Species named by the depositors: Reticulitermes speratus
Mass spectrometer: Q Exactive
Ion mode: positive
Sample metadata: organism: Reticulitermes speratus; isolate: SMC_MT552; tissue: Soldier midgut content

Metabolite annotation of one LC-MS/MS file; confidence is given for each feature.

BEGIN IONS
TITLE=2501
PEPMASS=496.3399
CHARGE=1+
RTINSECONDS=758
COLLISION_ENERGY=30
184.074 100 C5H15NO4P+
86.097 6 C5H12N+
185.077 3
END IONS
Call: Composition C24H51NO7P+; not identified further. Class: Glycerophospholipids.

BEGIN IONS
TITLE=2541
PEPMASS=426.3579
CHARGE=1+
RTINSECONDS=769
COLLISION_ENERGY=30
85.029 100 C4H5O2+
426.358 39 C25H48NO4+ (precursor)
60.082 13 C3H10N+
90.978 5
144.102 4 C7H14NO2+
86.032 4
367.284 4
145.086 3
END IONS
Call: Composition C25H48NO4+; not identified further. Class: Fatty Acyls.

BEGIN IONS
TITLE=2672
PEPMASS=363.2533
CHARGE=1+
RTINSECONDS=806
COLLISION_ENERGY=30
145.101 100 C11H13+
187.149 54 C14H19+
159.117 47 C12H15+
147.117 45 C11H15+
133.102 44 C10H13+
105.071 43 C8H9+
119.086 43 C9H11+
109.101 43 C8H13+
69.071 39 C5H9+
103.040 39 C4H7O3+
81.071 30 C6H9+
57.034 28 C3H5O+
173.133 27 C13H17+
67.055 24 C5H7+
161.133 23 C12H17+
253.866 22
131.086 22 C10H11+
55.055 22 C4H7+
END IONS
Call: Composition C22H35O4+; not identified further.
